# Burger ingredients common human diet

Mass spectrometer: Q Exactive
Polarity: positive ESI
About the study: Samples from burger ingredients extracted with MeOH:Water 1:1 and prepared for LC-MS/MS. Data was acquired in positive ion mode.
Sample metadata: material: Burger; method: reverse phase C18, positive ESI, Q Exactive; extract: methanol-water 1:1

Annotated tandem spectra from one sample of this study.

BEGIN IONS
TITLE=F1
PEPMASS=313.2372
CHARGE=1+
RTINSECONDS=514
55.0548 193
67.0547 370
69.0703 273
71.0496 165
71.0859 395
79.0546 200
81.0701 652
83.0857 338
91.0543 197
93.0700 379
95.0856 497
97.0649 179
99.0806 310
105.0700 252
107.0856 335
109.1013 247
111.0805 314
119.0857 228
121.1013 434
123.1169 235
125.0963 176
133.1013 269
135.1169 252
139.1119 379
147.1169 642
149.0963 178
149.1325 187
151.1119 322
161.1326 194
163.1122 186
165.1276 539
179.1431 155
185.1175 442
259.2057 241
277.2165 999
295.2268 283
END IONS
Ion formula C18H33O4+; adduct and structure open. Confidence 1.00.
Annotated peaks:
- 55.0548 C4H7+
- 67.0547 C5H7+
- 69.0703 C5H9+
- 71.0496 C4H7O+
- 71.0859 C5H11+
- 79.0546 C6H7+
- 81.0701 C6H9+
- 83.0857 C6H11+
- 91.0543 C7H7+
- 93.0700 C7H9+
- 95.0856 C7H11+
- 97.0649 C6H9O+
- 99.0806 C6H11O+
- 105.0700 C8H9+
- 107.0856 C8H11+
- 109.1013 C8H13+
- 111.0805 C7H11O+
- 119.0857 C9H11+ (loss of C9H22O4)
- 121.1013 C9H13+ (loss of C9H20O4)
- 123.1169 C9H15+ (loss of C9H18O4)
- 125.0963 C8H13O+ (loss of C10H20O3)
- 133.1013 C10H13+ (loss of C8H20O4)
- 135.1169 C10H15+ (loss of C8H18O4)
- 139.1119 C9H15O+ (loss of C9H18O3)
- 147.1169 C11H15+ (loss of C7H18O4)
- 149.0963 C10H13O+ (loss of C8H20O3)
- 149.1325 C11H17+ (loss of C7H16O4)
- 151.1119 C10H15O+ (loss of C8H18O3)
- 161.1326 C12H17+ (loss of C6H16O4)
- 163.1122 C11H15O+ (loss of C7H18O3)
- 165.1276 C11H17O+ (loss of C7H16O3)
- 179.1431 C12H19O+ (loss of C6H14O3)
- 185.1175 C10H17O3+ (loss of C8H16O)
- 259.2057 C18H27O+ (loss of 3 H2O)
- 277.2165 C18H29O2+ (loss of 2 H2O)
- 295.2268 C18H31O3+ (loss of H2O)

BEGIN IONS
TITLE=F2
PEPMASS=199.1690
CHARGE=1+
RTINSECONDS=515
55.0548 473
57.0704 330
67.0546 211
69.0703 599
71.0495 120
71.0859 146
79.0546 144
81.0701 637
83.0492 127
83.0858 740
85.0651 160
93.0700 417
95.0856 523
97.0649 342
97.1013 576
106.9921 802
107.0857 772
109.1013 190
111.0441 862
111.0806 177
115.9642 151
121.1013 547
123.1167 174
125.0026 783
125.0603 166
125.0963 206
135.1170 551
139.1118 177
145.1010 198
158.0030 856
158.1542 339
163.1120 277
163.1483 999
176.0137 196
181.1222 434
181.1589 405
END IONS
Ion formula C12H23O2+; adduct and structure open. Confidence 1.00.
Annotated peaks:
- 55.0548 C4H7+ (loss of C8H16O2)
- 57.0704 C4H9+ (loss of C8H14O2)
- 67.0546 C5H7+ (loss of C7H16O2)
- 69.0703 C5H9+ (loss of C7H14O2)
- 71.0495 C4H7O+ (loss of C8H16O)
- 71.0859 C5H11+ (loss of C7H12O2)
- 79.0546 C6H7+ (loss of C6H16O2)
- 81.0701 C6H9+ (loss of C6H14O2)
- 83.0492 C5H7O+ (loss of C7H16O)
- 83.0858 C6H11+ (loss of C6H12O2)
- 85.0651 C5H9O+ (loss of C7H14O)
- 93.0700 C7H9+ (loss of C5H14O2)
- 95.0856 C7H11+ (loss of C5H12O2)
- 97.0649 C6H9O+ (loss of C6H14O)
- 97.1013 C7H13+ (loss of C5H10O2)
- 107.0857 C8H11+ (loss of C4H12O2)
- 109.1013 C8H13+ (loss of C4H10O2)
- 111.0806 C7H11O+ (loss of C5H12O)
- 121.1013 C9H13+ (loss of C3H10O2)
- 123.1167 C9H15+ (loss of C3H8O2)
- 125.0963 C8H13O+ (loss of C4H10O)
- 135.1170 C10H15+ (loss of C2H8O2)
- 139.1118 C9H15O+ (loss of C3H8O)
- 163.1483 C12H19+ (loss of 2 H2O)
- 181.1589 C12H21O+ (loss of H2O)

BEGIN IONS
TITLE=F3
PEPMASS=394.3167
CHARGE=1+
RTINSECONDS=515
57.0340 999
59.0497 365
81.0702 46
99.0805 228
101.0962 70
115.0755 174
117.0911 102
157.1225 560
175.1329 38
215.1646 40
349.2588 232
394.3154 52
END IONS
Ion C20H44NO6+, likely [M+NH4]+ of C20H40O6; structure open. Class: Organooxygen compounds. Confidence 0.95.
Annotated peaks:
- 57.0340 C3H5O+
- 59.0497 C3H7O+
- 81.0702 C6H9+
- 99.0805 C6H11O+
- 101.0962 C6H13O+
- 115.0755 C6H11O2+
- 117.0911 C6H13O2+
- 157.1225 C9H17O2+
- 349.2588 C18H37O6+ (loss of C2H7N)
- 394.3154 precursor
Structure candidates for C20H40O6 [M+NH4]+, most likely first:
- C=CCOCC(C)OCC(C)OCC(C)OCC(C)OCC(C)OCC (in silico) 8%
- C=CCOC(C)COC(C)COC(C)COC(C)COC(C)COCC (in silico) 4%
- none of these 88%

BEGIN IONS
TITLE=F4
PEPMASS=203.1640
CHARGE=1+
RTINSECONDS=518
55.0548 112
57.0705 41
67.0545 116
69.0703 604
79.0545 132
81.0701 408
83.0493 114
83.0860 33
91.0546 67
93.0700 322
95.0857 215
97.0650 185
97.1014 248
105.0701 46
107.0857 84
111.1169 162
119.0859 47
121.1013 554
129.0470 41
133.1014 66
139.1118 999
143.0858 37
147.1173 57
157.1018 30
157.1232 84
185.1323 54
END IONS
Ion C11H23O3+, likely [M+H]+ of C11H22O3; structure open. Class: Fatty Acyls. Confidence 0.95.
Annotated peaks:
- 55.0548 C4H7+ (loss of C7H16O3)
- 57.0705 C4H9+ (loss of C7H14O3)
- 67.0545 C5H7+ (loss of C6H16O3)
- 69.0703 C5H9+ (loss of C6H14O3)
- 79.0545 C6H7+ (loss of C5H16O3)
- 81.0701 C6H9+ (loss of C5H14O3)
- 83.0493 C5H7O+ (loss of C6H16O2)
- 91.0546 C7H7+ (loss of C4H16O3)
- 93.0700 C7H9+ (loss of C4H14O3)
- 95.0857 C7H11+ (loss of C4H12O3)
- 97.0650 C6H9O+ (loss of C5H14O2)
- 97.1014 C7H13+ (loss of C4H10O3)
- 105.0701 C8H9+ (loss of C3H14O3)
- 107.0857 C8H11+ (loss of C3H12O3)
- 111.1169 C8H15+ (loss of C3H8O3)
- 119.0859 C9H11+ (loss of C2H12O3)
- 121.1013 C9H13+ (loss of C2H10O3)
- 133.1014 C10H13+ (loss of CH10O3)
- 139.1118 C9H15O+ (loss of C2H8O2)
- 157.1232 C9H17O2+ (loss of C2H6O)
Structure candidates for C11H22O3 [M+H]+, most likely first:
- 8-ethoxycarbonyloctanol, CCOC(=O)CCCCCCCCO 24%
- none of these 76%

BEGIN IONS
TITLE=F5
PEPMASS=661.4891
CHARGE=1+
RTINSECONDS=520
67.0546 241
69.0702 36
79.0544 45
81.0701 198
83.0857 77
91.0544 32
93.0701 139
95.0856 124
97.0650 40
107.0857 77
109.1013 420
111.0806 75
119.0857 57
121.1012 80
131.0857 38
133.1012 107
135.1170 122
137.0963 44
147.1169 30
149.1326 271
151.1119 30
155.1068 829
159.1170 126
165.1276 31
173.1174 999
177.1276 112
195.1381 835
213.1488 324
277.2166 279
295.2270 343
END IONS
Ion formula C36H69O10+; adduct and structure open. Confidence 0.92.
Annotated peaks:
- 67.0546 C5H7+
- 79.0544 C6H7+
- 81.0701 C6H9+
- 83.0857 C6H11+
- 93.0701 C7H9+
- 95.0856 C7H11+
- 107.0857 C8H11+
- 109.1013 C8H13+
- 111.0806 C7H11O+
- 119.0857 C9H11+
- 121.1012 C9H13+
- 133.1012 C10H13+
- 135.1170 C10H15+
- 137.0963 C9H13O+
- 149.1326 C11H17+
- 155.1068 C9H15O2+
- 159.1170 C12H15+
- 173.1174 C9H17O3+
- 177.1276 C12H17O+
- 195.1381 C12H19O2+
- 213.1488 C12H21O3+
- 277.2166 C18H29O2+
- 295.2270 C18H31O3+

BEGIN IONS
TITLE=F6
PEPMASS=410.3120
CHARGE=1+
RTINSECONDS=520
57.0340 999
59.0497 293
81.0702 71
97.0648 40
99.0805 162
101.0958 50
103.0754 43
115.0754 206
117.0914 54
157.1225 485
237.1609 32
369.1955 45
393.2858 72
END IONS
Ion C20H44NO7+, likely [M+NH4]+ of C20H40O7; structure open. Confidence 0.98.
Annotated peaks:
- 57.0340 C3H5O+
- 59.0497 C3H7O+
- 81.0702 C6H9+
- 99.0805 C6H11O+
- 101.0958 C6H13O+
- 103.0754 C5H11O2+
- 115.0754 C6H11O2+
- 117.0914 C6H13O2+
- 157.1225 C9H17O2+
- 393.2858 C20H41O7+ (loss of NH3)
Structure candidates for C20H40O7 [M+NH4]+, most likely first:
- C=COC(C)COC(C)COC(C)COC(C)COC(C)COC(C)CO 5%
- C=COCC(C)OCC(C)OCC(C)OCC(C)OCC(C)OCC(C)O 4%
- C=CCOCC(C)OCC(C)OCC(C)OCC(C)OCC(C)OCCO (in silico) 3%
- none of these 88%

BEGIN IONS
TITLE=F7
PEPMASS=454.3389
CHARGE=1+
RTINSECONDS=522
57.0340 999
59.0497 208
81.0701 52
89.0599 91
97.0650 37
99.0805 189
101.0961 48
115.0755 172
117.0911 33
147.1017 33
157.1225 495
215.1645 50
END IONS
Ion C22H48NO8+, likely [M+NH4]+ of C22H44O8; structure open. Class: Organooxygen compounds. Confidence 0.92.
Annotated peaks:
- 57.0340 C3H5O+
- 59.0497 C3H7O+
- 81.0701 C6H9+
- 89.0599 C4H9O2+
- 99.0805 C6H11O+
- 101.0961 C6H13O+
- 115.0755 C6H11O2+
- 157.1225 C9H17O2+
- 215.1645 C12H23O3+

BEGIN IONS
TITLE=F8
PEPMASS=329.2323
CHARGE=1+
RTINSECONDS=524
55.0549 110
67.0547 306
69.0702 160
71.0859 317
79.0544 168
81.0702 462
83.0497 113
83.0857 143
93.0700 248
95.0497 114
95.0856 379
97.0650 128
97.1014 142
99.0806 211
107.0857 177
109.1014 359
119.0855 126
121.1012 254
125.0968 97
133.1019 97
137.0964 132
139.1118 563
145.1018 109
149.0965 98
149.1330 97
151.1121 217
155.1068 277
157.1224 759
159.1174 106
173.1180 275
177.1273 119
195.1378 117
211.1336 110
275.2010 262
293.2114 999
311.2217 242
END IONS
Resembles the [M+H]+ spectrum of FA 18:2;O (m/z 297.2424); the precursor differs by +O2. Likely C18H32O5, observed as [M+H]+. The link is tentative.
Annotated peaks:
- 55.0549 C4H7+
- 67.0547 C5H7+
- 69.0702 C5H9+
- 71.0859 C5H11+
- 79.0544 C6H7+
- 81.0702 C6H9+
- 83.0497 C5H7O+
- 83.0857 C6H11+
- 93.0700 C7H9+
- 95.0856 C7H11+
- 97.0650 C6H9O+
- 97.1014 C7H13+
- 99.0806 C6H11O+
- 107.0857 C8H11+
- 109.1014 C8H13+
- 119.0855 C9H11+
- 121.1012 C9H13+
- 125.0968 C8H13O+
- 133.1019 C10H13+ (loss of C8H20O5)
- 139.1118 C9H15O+ (loss of C9H18O4)
- 145.1018 C11H13+ (loss of C7H20O5)
- 149.1330 C11H17+ (loss of C7H16O5)
- 155.1068 C9H15O2+ (loss of C9H18O3)
- 159.1174 C12H15+ (loss of C6H18O5)
- 195.1378 C12H19O2+ (loss of C6H14O3)
- 275.2010 C18H27O2+ (loss of 3 H2O)
- 293.2114 C18H29O3+ (loss of 2 H2O)
- 311.2217 C18H31O4+ (loss of H2O)

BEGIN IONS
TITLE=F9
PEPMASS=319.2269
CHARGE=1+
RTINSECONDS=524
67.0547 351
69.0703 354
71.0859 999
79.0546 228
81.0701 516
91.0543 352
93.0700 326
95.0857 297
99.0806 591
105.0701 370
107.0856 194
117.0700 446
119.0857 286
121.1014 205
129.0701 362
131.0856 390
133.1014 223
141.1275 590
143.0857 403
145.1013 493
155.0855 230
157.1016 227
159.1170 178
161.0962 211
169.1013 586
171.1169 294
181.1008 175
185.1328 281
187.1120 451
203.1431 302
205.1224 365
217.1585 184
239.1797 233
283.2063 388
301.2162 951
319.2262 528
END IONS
Ion formula C20H31O3+; adduct and structure open. Confidence 1.00.
Annotated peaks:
- 67.0547 C5H7+
- 69.0703 C5H9+
- 71.0859 C5H11+
- 79.0546 C6H7+
- 81.0701 C6H9+
- 91.0543 C7H7+
- 93.0700 C7H9+
- 95.0857 C7H11+
- 99.0806 C6H11O+
- 105.0701 C8H9+
- 107.0856 C8H11+
- 117.0700 C9H9+
- 119.0857 C9H11+
- 121.1014 C9H13+ (loss of C11H18O3)
- 129.0701 C10H9+ (loss of C10H22O3)
- 131.0856 C10H11+ (loss of C10H20O3)
- 133.1014 C10H13+ (loss of C10H18O3)
- 141.1275 C9H17O+ (loss of C11H14O2)
- 143.0857 C11H11+ (loss of C9H20O3)
- 145.1013 C11H13+ (loss of C9H18O3)
- 155.0855 C12H11+ (loss of C8H20O3)
- 157.1016 C12H13+ (loss of C8H18O3)
- 159.1170 C12H15+ (loss of C8H16O3)
- 161.0962 C11H13O+ (loss of C9H18O2)
- 169.1013 C13H13+ (loss of C7H18O3)
- 171.1169 C13H15+ (loss of C7H16O3)
- 185.1328 C14H17+ (loss of C6H14O3)
- 187.1120 C13H15O+ (loss of C7H16O2)
- 203.1431 C14H19O+ (loss of C6H12O2)
- 205.1224 C13H17O2+ (loss of C7H14O)
- 217.1585 C15H21O+ (loss of C5H10O2)
- 239.1797 C18H23+ (loss of C2H8O3)
- 283.2063 C20H27O+ (loss of 2 H2O)
- 301.2162 C20H29O2+ (loss of H2O)
- 319.2262 precursor

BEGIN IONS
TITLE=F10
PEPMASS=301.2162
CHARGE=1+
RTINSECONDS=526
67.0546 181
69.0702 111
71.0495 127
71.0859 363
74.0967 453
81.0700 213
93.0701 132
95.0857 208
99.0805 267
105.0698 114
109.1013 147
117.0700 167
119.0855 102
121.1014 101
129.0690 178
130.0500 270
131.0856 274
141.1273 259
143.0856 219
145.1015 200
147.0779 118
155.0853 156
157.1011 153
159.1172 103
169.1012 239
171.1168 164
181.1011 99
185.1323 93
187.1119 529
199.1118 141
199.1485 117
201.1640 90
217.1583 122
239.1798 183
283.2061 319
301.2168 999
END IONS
Ion formula C20H29O2+; adduct and structure open. Confidence 0.99. Possibly an in-source product of F9.
Annotated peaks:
- 67.0546 C5H7+
- 69.0702 C5H9+
- 71.0495 C4H7O+
- 71.0859 C5H11+
- 81.0700 C6H9+
- 93.0701 C7H9+
- 95.0857 C7H11+
- 99.0805 C6H11O+
- 105.0698 C8H9+ (loss of C12H20O2)
- 109.1013 C8H13+ (loss of C12H16O2)
- 117.0700 C9H9+ (loss of C11H20O2)
- 119.0855 C9H11+ (loss of C11H18O2)
- 121.1014 C9H13+ (loss of C11H16O2)
- 131.0856 C10H11+ (loss of C10H18O2)
- 141.1273 C9H17O+ (loss of C11H12O)
- 143.0856 C11H11+ (loss of C9H18O2)
- 145.1015 C11H13+ (loss of C9H16O2)
- 155.0853 C12H11+ (loss of C8H18O2)
- 157.1011 C12H13+ (loss of C8H16O2)
- 159.1172 C12H15+ (loss of C8H14O2)
- 169.1012 C13H13+ (loss of C7H16O2)
- 171.1168 C13H15+ (loss of C7H14O2)
- 185.1323 C14H17+ (loss of C6H12O2)
- 187.1119 C13H15O+ (loss of C7H14O)
- 199.1118 C14H15O+ (loss of C6H14O)
- 199.1485 C15H19+ (loss of C5H10O2)
- 201.1640 C15H21+ (loss of C5H8O2)
- 217.1583 C15H21O+ (loss of C5H8O)
- 239.1798 C18H23+ (loss of C2H6O2)
- 283.2061 C20H27O+ (loss of H2O)
- 301.2168 precursor

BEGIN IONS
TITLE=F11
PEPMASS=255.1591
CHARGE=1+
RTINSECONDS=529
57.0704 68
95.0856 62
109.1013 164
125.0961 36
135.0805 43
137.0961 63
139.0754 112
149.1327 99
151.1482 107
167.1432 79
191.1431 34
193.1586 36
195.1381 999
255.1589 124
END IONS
Ion formula C14H23O4+; adduct and structure open. Confidence 0.99.
Annotated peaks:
- 57.0704 C4H9+ (loss of C10H14O4)
- 95.0856 C7H11+ (loss of C7H12O4)
- 109.1013 C8H13+ (loss of C6H10O4)
- 135.0805 C9H11O+ (loss of C5H12O3)
- 137.0961 C9H13O+ (loss of C5H10O3)
- 139.0754 C8H11O2+ (loss of C6H12O2)
- 149.1327 C11H17+ (loss of C3H6O4)
- 151.1482 C11H19+ (loss of C3H4O4)
- 167.1432 C11H19O+ (loss of C3H4O3)
- 195.1381 C12H19O2+ (loss of C2H4O2)
- 255.1589 precursor

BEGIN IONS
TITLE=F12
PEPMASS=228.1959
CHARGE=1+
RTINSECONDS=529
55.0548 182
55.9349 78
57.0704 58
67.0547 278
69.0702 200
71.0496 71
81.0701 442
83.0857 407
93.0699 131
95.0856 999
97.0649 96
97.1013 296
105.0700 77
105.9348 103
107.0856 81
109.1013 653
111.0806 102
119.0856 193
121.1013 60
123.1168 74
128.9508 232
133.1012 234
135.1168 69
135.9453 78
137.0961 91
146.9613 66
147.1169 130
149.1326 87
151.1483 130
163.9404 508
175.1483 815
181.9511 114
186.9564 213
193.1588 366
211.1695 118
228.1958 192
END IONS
Ion formula C13H26NO2+; adduct and structure open. Class: Fatty Acyls. Confidence 1.00.
Annotated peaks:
- 55.0548 C4H7+ (loss of C9H19NO2)
- 57.0704 C4H9+ (loss of C9H17NO2)
- 67.0547 C5H7+ (loss of C8H19NO2)
- 69.0702 C5H9+ (loss of C8H17NO2)
- 71.0496 C4H7O+ (loss of C9H19NO)
- 81.0701 C6H9+ (loss of C7H17NO2)
- 83.0857 C6H11+ (loss of C7H15NO2)
- 93.0699 C7H9+ (loss of C6H17NO2)
- 95.0856 C7H11+ (loss of C6H15NO2)
- 97.0649 C6H9O+ (loss of C7H17NO)
- 97.1013 C7H13+ (loss of C6H13NO2)
- 105.0700 C8H9+ (loss of C5H17NO2)
- 107.0856 C8H11+ (loss of C5H15NO2)
- 109.1013 C8H13+ (loss of C5H13NO2)
- 111.0806 C7H11O+ (loss of C6H15NO)
- 119.0856 C9H11+ (loss of C4H15NO2)
- 121.1013 C9H13+ (loss of C4H13NO2)
- 123.1168 C9H15+ (loss of C4H11NO2)
- 133.1012 C10H13+ (loss of C3H13NO2)
- 135.1168 C10H15+ (loss of C3H11NO2)
- 147.1169 C11H15+ (loss of C2H11NO2)
- 149.1326 C11H17+ (loss of C2H9NO2)
- 151.1483 C11H19+ (loss of C2H7NO2)
- 175.1483 C13H19+ (loss of 2 H2O + NH3)
- 193.1588 C13H21O+ (loss of H2O + NH3)
- 211.1695 C13H23O2+ (loss of NH3)
- 228.1958 precursor
